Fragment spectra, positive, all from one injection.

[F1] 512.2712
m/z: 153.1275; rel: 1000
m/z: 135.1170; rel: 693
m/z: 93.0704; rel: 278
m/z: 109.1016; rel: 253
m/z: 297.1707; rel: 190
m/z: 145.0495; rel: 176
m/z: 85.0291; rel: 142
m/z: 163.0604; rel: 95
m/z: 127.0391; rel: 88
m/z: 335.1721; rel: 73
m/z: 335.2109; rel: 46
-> Ion C22H42NO12+, likely [M+NH4]+ of C22H38O12; structure open. Class: Prenol lipids. Retention time: 3.4 min.
Assigned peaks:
- 85.0291 = C4H5O2+
- 93.0704 = C7H9+
- 109.1016 = C8H13+
- 127.0391 = C6H7O3+
- 135.1170 = C10H15+
- 145.0495 = C6H9O4+
- 153.1275 = C10H17O+
- 163.0604 = C6H11O5+
- 335.1721 = C15H27O8+ (loss of C7H15NO4)

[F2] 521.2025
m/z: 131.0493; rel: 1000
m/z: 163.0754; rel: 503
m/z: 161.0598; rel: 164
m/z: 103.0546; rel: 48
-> The ion is C26H33O11+. Retention time: 3.8 min.
Assigned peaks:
- 103.0546 = C8H7+
- 131.0493 = C9H7O+
- 161.0598 = C10H9O2+
- 163.0754 = C10H11O2+

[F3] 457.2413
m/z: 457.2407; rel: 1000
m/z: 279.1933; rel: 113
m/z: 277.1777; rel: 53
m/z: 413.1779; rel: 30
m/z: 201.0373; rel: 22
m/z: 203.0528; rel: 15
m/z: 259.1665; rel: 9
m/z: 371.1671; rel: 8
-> Ion C21H38NaO9+, likely [M+Na]+ of C21H38O9; structure open. Retention time: 3.9 min.
Assigned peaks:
- 201.0373 = C6H10NaO6+
- 203.0528 = C6H12NaO6+
- 259.1665 = C15H24NaO2+ (loss of C6H14O7)
- 277.1777 = C15H26NaO3+ (loss of C6H12O6)
- 279.1933 = C15H28NaO3+ (loss of C6H10O6)
- 371.1671 = C16H28NaO8+ (loss of C5H10O)
- 413.1779 = C18H30NaO9+ (loss of C3H8)
- 457.2407 = C21H38NaO9+ (precursor)

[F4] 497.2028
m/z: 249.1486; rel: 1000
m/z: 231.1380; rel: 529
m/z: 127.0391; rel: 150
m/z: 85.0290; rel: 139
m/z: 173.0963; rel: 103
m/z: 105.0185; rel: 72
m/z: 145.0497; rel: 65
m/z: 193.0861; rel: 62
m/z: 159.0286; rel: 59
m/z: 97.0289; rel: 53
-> The ion is C24H33O11+. Retention time: 4.0 min.
Assigned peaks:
- 85.0290 = C4H5O2+
- 97.0289 = C5H5O2+
- 105.0185 = C3H5O4+
- 127.0391 = C6H7O3+
- 145.0497 = C6H9O4+
- 159.0286 = C6H7O5+
- 173.0963 = C12H13O+
- 193.0861 = C11H13O3+
- 231.1380 = C15H19O2+
- 249.1486 = C15H21O3+

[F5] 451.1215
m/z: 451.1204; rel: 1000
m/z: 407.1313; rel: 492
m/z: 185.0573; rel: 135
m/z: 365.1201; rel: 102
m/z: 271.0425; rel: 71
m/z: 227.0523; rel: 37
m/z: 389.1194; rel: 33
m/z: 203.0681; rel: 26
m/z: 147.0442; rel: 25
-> Ion C19H24NaO11+, likely [M+Na]+ of C19H24O11; structure open. Retention time: 4.2 min.
Assigned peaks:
- 147.0442 = C9H7O2+
- 185.0573 = C10H10NaO2+
- 203.0681 = C10H12NaO3+
- 227.0523 = C8H12NaO6+
- 271.0425 = C9H12NaO8+ (loss of C10H12O3)
- 365.1201 = C16H22NaO8+ (loss of C3H2O3)
- 389.1194 = C18H22NaO8+ (loss of CH2O3)
- 407.1313 = C18H24NaO9+ (loss of CO2)
- 451.1204 = C19H24NaO11+ (precursor)
Structure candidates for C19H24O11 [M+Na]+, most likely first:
- COc1cc(C=CCO)ccc1OC1OC(COC(=O)CC(=O)O)C(O)C(O)C1O (in silico) (13%)
- something else (87%)

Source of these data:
Source: Coreopsis lanceolata
MS platform: Orbitrap Fusion
Material: leaf
Setting: botanical garden, adult live plants
Dataset: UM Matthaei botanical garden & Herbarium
Keywords: Plant peptides
Repository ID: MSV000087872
